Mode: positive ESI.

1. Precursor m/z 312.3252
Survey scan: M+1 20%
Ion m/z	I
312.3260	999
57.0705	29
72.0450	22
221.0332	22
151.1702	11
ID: Ion formula C20H42NO+; adduct and structure open. Retention time: 2.7 min. Energy setting: 40.
Peaks: 57.0705 = C4H9+; 72.0450 = C3H6NO+; 312.3260 = C20H42NO+ (precursor)
Structure candidates for C20H41NO [M+H]+, most likely first: 0.04 Icosanamide, CCCCCCCCCCCCCCCCCCCC(N)=O; 0.03 N,N-diethylhexadecanamide, CCCCCCCCCCCCCCCC(=O)N(CC)CC; 0.03 N-octadecylacetamide, CCCCCCCCCCCCCCCCCCNC(C)=O; 0.90 none of these

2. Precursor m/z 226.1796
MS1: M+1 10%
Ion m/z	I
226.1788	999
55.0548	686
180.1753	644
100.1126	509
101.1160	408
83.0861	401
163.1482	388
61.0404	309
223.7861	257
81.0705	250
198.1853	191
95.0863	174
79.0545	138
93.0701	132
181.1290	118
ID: Ion formula C13H24NO2+; adduct and structure open. Retention time: 3.2 min. Energy setting: 40.
Peaks: 55.0548 = C4H7+; 79.0545 = C6H7+; 81.0705 = C6H9+; 83.0861 = C6H11+; 93.0701 = C7H9+; 95.0863 = C7H11+; 100.1126 = C6H14N+; 163.1482 = C12H19+ (loss of CH5NO2); 180.1753 = C12H22N+ (loss of CH2O2); 198.1853 = C12H24NO+ (loss of CO); 226.1788 = C13H24NO2+ (precursor)

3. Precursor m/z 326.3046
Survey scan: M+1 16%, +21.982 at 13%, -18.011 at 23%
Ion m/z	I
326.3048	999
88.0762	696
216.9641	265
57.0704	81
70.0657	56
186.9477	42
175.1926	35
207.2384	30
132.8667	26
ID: Ion formula C20H40NO2+; adduct and structure open. Retention time: 2.7 min. Energy setting: 40.
Peaks: 57.0704 = C4H9+; 70.0657 = C4H8N+; 88.0762 = C4H10NO+; 326.3048 = C20H40NO2+ (precursor)
Structure candidates for C20H39NO2 [M+H]+, most likely first: 0.14 1-morpholin-4-ylhexadecan-1-one, CCCCCCCCCCCCCCCC(=O)N1CCOCC1; 0.86 none of these

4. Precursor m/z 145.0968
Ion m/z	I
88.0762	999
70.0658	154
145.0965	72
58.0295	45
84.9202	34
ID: Likely formula C6H12N2O2 ([M+H]+, ion C6H13N2O2+). Retention time: 3.6 min. Energy setting: 40.
Peaks: 58.0295 = C2H4NO+ (loss of C4H9NO); 70.0658 = C4H8N+ (loss of C2H5NO2); 88.0762 = C4H10NO+ (loss of C2H3NO); 145.0965 = C6H13N2O2+ (precursor)

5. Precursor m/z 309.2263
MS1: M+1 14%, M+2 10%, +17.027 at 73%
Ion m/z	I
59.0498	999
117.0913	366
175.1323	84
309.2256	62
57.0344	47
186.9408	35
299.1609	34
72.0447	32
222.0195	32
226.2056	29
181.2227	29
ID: Likely formula C15H32O6 ([M+H]+, ion C15H33O6+). Class: Organooxygen compounds. Retention time: 3.0 min. Energy setting: 40.
Peaks: 57.0344 = C3H5O+; 59.0498 = C3H7O+; 117.0913 = C6H13O2+; 309.2256 = C15H33O6+ (precursor)
Structure candidates for C15H32O6 [M+H]+, most likely first: 0.28 PPG (5), CC(O)COC(C)COC(C)COC(C)COC(C)CO; 0.08 CC(O)COCC(C)OC(C)COCC(C)OC(C)CO; 0.04 CC(O)COC(C)COCC(C)OCC(C)OCC(C)O; 0.03 OCCCOCCCOCCCOCCCOCCCO; 0.57 none of these

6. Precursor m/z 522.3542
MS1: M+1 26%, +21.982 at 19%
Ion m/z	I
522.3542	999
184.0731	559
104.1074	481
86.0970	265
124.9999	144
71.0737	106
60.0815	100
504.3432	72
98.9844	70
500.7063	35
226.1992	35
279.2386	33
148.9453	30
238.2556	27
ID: lysophosphatidylcholine; LPC 18:1; C26H52NO7P; [M+H]+. The chain is known only by its carbons and double bonds. Retention time: 3.0 min. Energy setting: 40.
Peaks: 60.0815 = C3H10N+; 86.0970 = C5H12N+; 98.9844 = H4O4P+; 104.1074 = C5H14NO+; 124.9999 = C2H6O4P+; 184.0731 = C5H15NO4P+; 522.3542 = C26H53NO7P+ (precursor)

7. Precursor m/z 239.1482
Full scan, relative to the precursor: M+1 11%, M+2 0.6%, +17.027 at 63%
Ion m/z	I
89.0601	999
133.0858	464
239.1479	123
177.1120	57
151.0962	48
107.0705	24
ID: Ion formula C10H23O6+; adduct and structure open. Class: Organooxygen compounds. Retention time: 3.4 min. Energy setting: 40.
Peaks: 89.0601 = C4H9O2+; 133.0858 = C6H13O3+; 151.0962 = C6H15O4+ (loss of C4H8O2); 177.1120 = C8H17O4+ (loss of C2H6O2); 239.1479 = C10H23O6+ (precursor)

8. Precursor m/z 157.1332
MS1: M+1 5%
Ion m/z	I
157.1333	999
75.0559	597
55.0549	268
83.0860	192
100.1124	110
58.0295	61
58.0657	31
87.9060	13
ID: Likely formula C8H16N2O ([M+H]+, ion C8H17N2O+). Retention time: 3.3 min. Energy setting: 40.
Peaks: 55.0549 = C4H7+; 58.0295 = C2H4NO+ (loss of C6H13N); 58.0657 = C3H8N+ (loss of C5H9NO); 75.0559 = C2H7N2O+ (loss of C6H10); 83.0860 = C6H11+ (loss of C2H6N2O); 100.1124 = C6H14N+ (loss of C2H3NO); 157.1333 = C8H17N2O+ (precursor)
Structure candidates for C8H16N2O [M+H]+, most likely first: 0.36 1-cyclohexyl-3-methylurea, CNC(=O)NC1CCCCC1; 0.64 none of these

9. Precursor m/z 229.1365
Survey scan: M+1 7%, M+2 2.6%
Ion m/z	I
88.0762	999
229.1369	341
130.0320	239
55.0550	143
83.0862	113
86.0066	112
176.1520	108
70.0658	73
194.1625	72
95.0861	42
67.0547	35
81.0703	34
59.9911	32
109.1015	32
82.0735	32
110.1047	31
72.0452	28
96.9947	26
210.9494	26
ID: Ion formula C11H21N2OS+; adduct and structure open. Class: Oxazinanes. Retention time: 3.1 min. Energy setting: 40.
Peaks: 55.0550 = C4H7+; 70.0658 = C4H8N+; 83.0862 = C6H11+; 86.0066 = C3H4NS+; 88.0762 = C4H10NO+; 95.0861 = C7H11+; 130.0320 = C5H8NOS+ (loss of C6H13N); 229.1369 = C11H21N2OS+ (precursor)

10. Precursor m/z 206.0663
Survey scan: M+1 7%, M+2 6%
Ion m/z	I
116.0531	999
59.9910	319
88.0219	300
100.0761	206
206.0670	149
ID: Likely formula C8H15NOS2 ([M+H]+, ion C8H16NOS2+). Retention time: 3.0 min. Energy setting: 40.
Peaks: 59.9910 = CH2NS+; 88.0219 = C3H6NS+; 100.0761 = C5H10NO+; 116.0531 = C5H10NS+ (loss of C3H6OS); 206.0670 = C8H16NOS2+ (precursor)
Structure candidates for C8H15NOS2 [M+H]+, most likely first: 0.17 oxiran-2-ylmethyl N,N-diethylcarbamodithioate, CCN(CC)C(=S)SCC1CO1; 0.09 2-oxopropyl N,N-diethylcarbamodithioate, CCN(CC)C(=S)SCC(C)=O; 0.74 none of these

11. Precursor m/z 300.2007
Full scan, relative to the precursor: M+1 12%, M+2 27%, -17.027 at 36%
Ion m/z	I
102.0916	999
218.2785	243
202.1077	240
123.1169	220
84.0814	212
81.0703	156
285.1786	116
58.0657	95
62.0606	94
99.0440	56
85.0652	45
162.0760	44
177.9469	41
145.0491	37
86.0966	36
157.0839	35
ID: Ion formula C12H30NO7+; adduct and structure open. Class: Organooxygen compounds. This ion alone may not settle the call. Retention time: 3.4 min. Energy setting: 40.
Peaks: 81.0703 = C6H9+; 85.0652 = C5H9O+; 99.0440 = C5H7O2+; 123.1169 = C9H15+; 162.0760 = C6H12NO4+; 202.1077 = C9H16NO4+ (loss of C3H14O3)

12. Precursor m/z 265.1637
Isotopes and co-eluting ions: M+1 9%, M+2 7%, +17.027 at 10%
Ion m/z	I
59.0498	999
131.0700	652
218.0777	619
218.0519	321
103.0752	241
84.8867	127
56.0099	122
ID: Likely formula C12H24O6 ([M+H]+, ion C12H25O6+). Retention time: 3.4 min. Energy setting: 40.
Peaks: 59.0498 = C3H7O+; 103.0752 = C5H11O2+; 131.0700 = C6H11O3+
Structure candidates for C12H24O6 [M+H]+, most likely first: 0.16 CC(O)COC(C)COC(C)COC(C)C(=O)O (in silico); 0.11 2-[2-(2-hydroxypropoxy)propoxy]propyl 2-hydroxypropanoate, CC(O)COC(C)COC(C)COC(=O)C(C)O; 0.03 CC(CO)OCC(C)OCC(C)OCC(O)C=O; 0.70 none of these

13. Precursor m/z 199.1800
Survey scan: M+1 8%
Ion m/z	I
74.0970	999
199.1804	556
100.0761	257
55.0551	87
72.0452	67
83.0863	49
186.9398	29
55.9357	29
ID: Likely formula C11H22N2O ([M+H]+, ion C11H23N2O+). Class: Organic carbonic acids and derivatives. Retention time: 3.0 min. Energy setting: 40.
Peaks: 55.0551 = C4H7+; 72.0452 = C3H6NO+; 74.0970 = C4H12N+; 83.0863 = C6H11+; 100.0761 = C5H10NO+ (loss of C6H13N); 199.1804 = C11H23N2O+ (precursor)
Structure candidates for C11H22N2O [M+H]+, most likely first: 0.20 3-cyclohexyl-1,1-diethylurea, CCN(CC)C(=O)NC1CCCCC1; 0.80 none of these

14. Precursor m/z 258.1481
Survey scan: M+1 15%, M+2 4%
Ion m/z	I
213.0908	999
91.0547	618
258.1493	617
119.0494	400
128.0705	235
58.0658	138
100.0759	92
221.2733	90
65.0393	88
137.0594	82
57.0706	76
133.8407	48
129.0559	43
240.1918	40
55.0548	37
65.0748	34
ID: Ion formula C16H20NO2+; adduct and structure open. Retention time: 3.1 min. Energy setting: 40.
Peaks: 57.0706 = C4H9+; 58.0658 = C3H8N+; 65.0393 = C5H5+; 91.0547 = C7H7+; 100.0759 = C5H10NO+; 119.0494 = C8H7O+; 128.0705 = C6H10NO2+; 137.0594 = C8H9O2+; 213.0908 = C14H13O2+ (loss of C2H7N); 258.1493 = C16H20NO2+ (precursor)
Structure candidates for C16H19NO2 [M+H]+, most likely first: 0.23 Medifoxamine, CN(C)CC(Oc1ccccc1)Oc1ccccc1; 0.08 4-[2-(dimethylamino)-1-(4-hydroxyphenyl)ethyl]phenol, CN(C)CC(c1ccc(O)cc1)c1ccc(O)cc1; 0.69 none of these

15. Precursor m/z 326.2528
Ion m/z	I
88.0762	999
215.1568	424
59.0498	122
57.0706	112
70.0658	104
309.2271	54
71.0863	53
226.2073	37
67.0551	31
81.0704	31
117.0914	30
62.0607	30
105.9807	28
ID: Ion formula C15H36NO6+; adduct and structure open. Class: Organooxygen compounds. This ion alone may not settle the call. Retention time: 3.0 min. Energy setting: 40.
Peaks: 57.0706 = C4H9+; 59.0498 = C3H7O+; 71.0863 = C5H11+; 309.2271 = C15H33O6+ (loss of NH3)

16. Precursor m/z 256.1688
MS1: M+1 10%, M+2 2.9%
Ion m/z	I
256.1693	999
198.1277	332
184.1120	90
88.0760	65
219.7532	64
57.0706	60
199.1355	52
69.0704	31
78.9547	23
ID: Ion formula C17H22NO+; adduct and structure open. Retention time: 3.0 min. Energy setting: 40.
Peaks: 57.0706 = C4H9+; 69.0704 = C5H9+; 88.0760 = C4H10NO+; 184.1120 = C13H14N+ (loss of C4H8O); 198.1277 = C14H16N+ (loss of C3H6O); 199.1355 = C14H17N+•; 256.1693 = C17H22NO+ (precursor)

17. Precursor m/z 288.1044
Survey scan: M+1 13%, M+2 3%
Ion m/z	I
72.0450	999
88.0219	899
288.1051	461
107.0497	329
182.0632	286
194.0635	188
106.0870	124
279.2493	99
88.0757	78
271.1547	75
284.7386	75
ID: Likely formula C16H17NO2S ([M+H]+, ion C16H18NO2S+). Class: Benzene and substituted derivatives. Retention time: 2.9 min. Energy setting: 40.
Peaks: 72.0450 = C3H6NO+; 88.0219 = C3H6NS+; 88.0757 = C4H10NO+; 106.0870 = C4H12NO2+; 107.0497 = C7H7O+; 182.0632 = C9H12NOS+; 194.0635 = C10H12NOS+ (loss of C6H6O); 288.1051 = C16H18NO2S+ (precursor)
Structure candidates for C16H17NO2S [M+H]+, most likely first: 0.20 CN(C)C(=S)Oc1ccc(Cc2ccccc2O)cc1 (in silico); 0.80 none of these

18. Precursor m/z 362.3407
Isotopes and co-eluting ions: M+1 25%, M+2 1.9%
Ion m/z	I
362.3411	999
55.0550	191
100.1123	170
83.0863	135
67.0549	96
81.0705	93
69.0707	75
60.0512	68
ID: Ion formula C24H44NO+; adduct and structure open. Retention time: 2.7 min. Energy setting: 40.
Peaks: 55.0550 = C4H7+; 67.0549 = C5H7+; 69.0707 = C5H9+; 81.0705 = C6H9+; 83.0863 = C6H11+; 100.1123 = C6H14N+; 362.3411 = C24H44NO+ (precursor)

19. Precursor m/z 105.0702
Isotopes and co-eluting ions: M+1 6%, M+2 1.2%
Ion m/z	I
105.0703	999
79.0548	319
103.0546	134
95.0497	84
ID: Ion formula C8H9+; adduct and structure open. Retention time: 2.8 min. Energy setting: 40.
Peaks: 79.0548 = C6H7+ (loss of C2H2); 105.0703 = C8H9+ (precursor)

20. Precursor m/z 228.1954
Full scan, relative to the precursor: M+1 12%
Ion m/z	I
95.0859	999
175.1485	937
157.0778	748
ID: Ion formula C13H26NO2+; adduct and structure open. Retention time: 2.9 min. Energy setting: 40.
Peaks: 95.0859 = C7H11+; 175.1485 = C13H19+ (loss of 2 H2O + NH3)

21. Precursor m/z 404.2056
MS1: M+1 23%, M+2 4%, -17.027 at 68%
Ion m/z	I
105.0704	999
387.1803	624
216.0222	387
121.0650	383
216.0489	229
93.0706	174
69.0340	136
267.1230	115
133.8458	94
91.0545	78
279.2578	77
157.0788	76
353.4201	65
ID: Likely formula C22H26O6 ([M+NH4]+, ion C22H30NO6+). Retention time: 2.9 min. Energy setting: 40.
Peaks: 69.0340 = C4H5O+; 91.0545 = C7H7+; 93.0706 = C7H9+; 105.0704 = C8H9+; 121.0650 = C8H9O+; 267.1230 = C14H19O5+; 387.1803 = C22H27O6+ (loss of NH3)
Structure candidates for C22H26O6 [M+NH4]+, most likely first: 0.47 Cc1ccc(C2OC3COC(c4ccc(C)cc4)OC3C(C(O)CO)O2)cc1; 0.06 Cc1cccc(C2OC3COC(c4cccc(C)c4)OC3C(C(O)CO)O2)c1; 0.05 Cc1ccccc1C1OC2COC(c3ccccc3C)OC2C(C(O)CO)O1; 0.04 Cc1ccc(C2OCC(C3OC(c4ccc(C)cc4)OC3C(O)CO)O2)cc1; 0.38 none of these

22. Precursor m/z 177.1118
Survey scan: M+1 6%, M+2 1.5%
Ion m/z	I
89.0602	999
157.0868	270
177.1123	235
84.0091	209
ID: Ion formula C8H17O4+; adduct and structure open. Retention time: 3.5 min. Energy setting: 40.
Peaks: 89.0602 = C4H9O2+ (loss of C4H8O2); 177.1123 = C8H17O4+ (precursor)

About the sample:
Mass spectrometer: Thermo Q Exactive Orbitrap
Preparation in this study: DMEM plus 10% FBS, with or without 0.2 mM hydrogen peroxide for 30 min, frozen, extracted with methanol plus amino acid internal standards, dried, reconstituted. ZIC-pHILIC column, Q Exactive Orbitrap.
Run type: medium control
Material: DMEM with 10% fetal bovine serum
Run details: group: +DON; chromatography: HILIC; SeQuant ZIC-pHILIC 5um polymer, 150x2.1mm
Data set: Identifying a tryptophan derivative in hydrogen peroxide-treated cell culture medium
Accession: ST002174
